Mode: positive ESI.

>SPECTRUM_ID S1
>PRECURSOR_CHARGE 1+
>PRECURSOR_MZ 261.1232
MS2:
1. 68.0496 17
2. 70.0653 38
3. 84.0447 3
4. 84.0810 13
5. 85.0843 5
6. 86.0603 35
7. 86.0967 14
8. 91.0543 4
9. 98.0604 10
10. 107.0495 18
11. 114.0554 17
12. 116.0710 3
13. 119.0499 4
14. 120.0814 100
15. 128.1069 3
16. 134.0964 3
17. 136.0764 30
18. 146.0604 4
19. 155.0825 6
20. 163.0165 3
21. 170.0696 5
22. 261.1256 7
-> Ion C14H17N2O3+, likely [M+H]+ of C14H16N2O3; structure open. Likely class: Carboxylic acids and derivatives. Confidence 0.92. It comes off at 1.6 min.
Possible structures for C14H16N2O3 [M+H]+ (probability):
  cyclo(Phe-4-Hyp), O=C1C(Cc2ccccc2)N=C(O)C2CC(O)CN12 0.30
  cyclo(tyrosyl-prolyl), O=C1NC(Cc2ccc(O)cc2)C(=O)N2CCCC12 0.27
  cyclo(-L-Phe-D-6-Hyp), O=C1C(Cc2ccccc2)N=C(O)C2(O)CCCN12 0.09
  O=C1NC(Cc2ccccc2)C(=O)N2CCC(O)C12 0.03
  not listed 0.31
Peak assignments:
  68.0496 C4H6N+
  70.0653 C4H8N+
  84.0810 C5H10N+
  86.0603 C4H8NO+
  86.0967 C5H12N+
  98.0604 C5H8NO+
  107.0495 C7H7O+
  114.0554 C5H8NO2+
  120.0814 C8H10N+
  146.0604 C9H8NO+
  261.1256 C14H17N2O3+ (precursor)

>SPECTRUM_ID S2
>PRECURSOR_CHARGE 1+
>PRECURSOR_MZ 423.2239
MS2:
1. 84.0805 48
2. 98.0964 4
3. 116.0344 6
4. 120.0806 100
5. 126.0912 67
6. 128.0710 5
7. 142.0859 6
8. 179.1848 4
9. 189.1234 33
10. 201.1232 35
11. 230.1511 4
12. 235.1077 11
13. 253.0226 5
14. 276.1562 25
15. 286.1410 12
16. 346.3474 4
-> Ion C20H31N4O6+, likely [M+H]+ of C20H30N4O6; structure open. Confidence 0.99. It comes off at 1.6 min.
Possible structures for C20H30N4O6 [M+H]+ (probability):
  CC(=O)NCCCCC(NC(=O)C(CO)NC(=O)C(N)Cc1ccccc1)C(=O)O (in silico) 0.20
  not listed 0.80
Peak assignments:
  84.0805 C5H10N+
  98.0964 C6H12N+
  116.0344 C4H6NO3+
  120.0806 C8H10N+
  126.0912 C7H12NO+
  128.0710 C6H10NO2+
  142.0859 C7H12NO2+
  189.1234 C8H17N2O3+
  201.1232 C9H17N2O3+
  235.1077 C12H15N2O3+

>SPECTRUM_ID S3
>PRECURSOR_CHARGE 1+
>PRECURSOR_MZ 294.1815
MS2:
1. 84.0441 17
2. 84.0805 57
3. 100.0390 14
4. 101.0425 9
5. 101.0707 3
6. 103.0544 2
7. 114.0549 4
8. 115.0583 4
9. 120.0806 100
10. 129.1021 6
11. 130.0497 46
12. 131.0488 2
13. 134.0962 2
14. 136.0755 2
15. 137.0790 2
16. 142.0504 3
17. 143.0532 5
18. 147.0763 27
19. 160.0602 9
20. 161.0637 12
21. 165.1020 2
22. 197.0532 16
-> Ion C15H24N3O3+, likely [M+H]+ of C15H23N3O3; structure open. Likely class: Carboxylic acids and derivatives. Confidence 0.91. It comes off at 1.6 min.
Possible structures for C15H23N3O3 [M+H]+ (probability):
  phenylalanyllysine, NCCCCC(NC(=O)C(N)Cc1ccccc1)C(=O)O 0.39
  Lysylphenylalanine, NCCCCC(N)C(=O)NC(Cc1ccccc1)C(=O)O 0.25
  NC(CCCCNC(=O)C(N)Cc1ccccc1)C(=O)O 0.03
  not listed 0.33
Peak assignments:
  84.0441 C4H6NO+
  84.0805 C5H10N+
  100.0390 C4H6NO2+
  114.0549 C5H8NO2+
  120.0806 C8H10N+
  129.1021 C6H13N2O+
  130.0497 C5H8NO3+
  147.0763 C5H11N2O3+

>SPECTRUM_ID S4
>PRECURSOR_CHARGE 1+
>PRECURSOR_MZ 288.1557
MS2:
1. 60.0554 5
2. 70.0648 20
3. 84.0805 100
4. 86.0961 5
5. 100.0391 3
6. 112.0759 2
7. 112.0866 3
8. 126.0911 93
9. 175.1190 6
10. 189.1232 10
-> Ion C12H22N3O5+, likely [M+H]+ of C12H21N3O5; structure open. Likely class: Carboxylic acids and derivatives. Confidence 0.99. It comes off at 1.6 min.
Possible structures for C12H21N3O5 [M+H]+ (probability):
  CC(=O)NCCCCC(NC(=O)CNC(C)=O)C(=O)O (in silico) 0.18
  not listed 0.82
Peak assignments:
  70.0648 C4H8N+
  84.0805 C5H10N+
  86.0961 C5H12N+
  126.0911 C7H12NO+
  189.1232 C8H17N2O3+ loss of C4H5NO2

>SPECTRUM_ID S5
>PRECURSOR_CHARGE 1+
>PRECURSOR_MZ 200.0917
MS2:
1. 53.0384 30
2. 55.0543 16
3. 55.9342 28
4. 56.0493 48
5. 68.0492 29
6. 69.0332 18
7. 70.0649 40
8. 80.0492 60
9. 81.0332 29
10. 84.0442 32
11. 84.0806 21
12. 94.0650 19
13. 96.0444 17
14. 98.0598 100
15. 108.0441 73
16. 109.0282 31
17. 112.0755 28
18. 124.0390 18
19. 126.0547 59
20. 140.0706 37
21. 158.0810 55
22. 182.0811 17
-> The ion is C9H14NO4+. Confidence 1.00. It comes off at 1.6 min.
Peak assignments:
  53.0384 C4H5+
  55.0543 C4H7+
  56.0493 C3H6N+
  68.0492 C4H6N+
  69.0332 C4H5O+
  70.0649 C4H8N+
  80.0492 C5H6N+
  81.0332 C5H5O+
  84.0442 C4H6NO+
  84.0806 C5H10N+
  94.0650 C6H8N+
  96.0444 C5H6NO+
  98.0598 C5H8NO+
  108.0441 C6H6NO+ loss of C3H8O3
  109.0282 C6H5O2+ loss of C3H9NO2
  112.0755 C6H10NO+ loss of C3H4O3
  124.0390 C6H6NO2+ loss of C3H8O2
  126.0547 C6H8NO2+ loss of C3H6O2
  140.0706 C7H10NO2+ loss of C2H4O2
  158.0810 C7H12NO3+ loss of C2H2O
  182.0811 C9H12NO3+ loss of H2O

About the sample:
Source: Amycolatopsis japonicum
Acquired on: Orbitrap ID-X
Preparation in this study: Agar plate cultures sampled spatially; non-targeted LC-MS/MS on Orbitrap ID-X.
Setting: agar plate
Title: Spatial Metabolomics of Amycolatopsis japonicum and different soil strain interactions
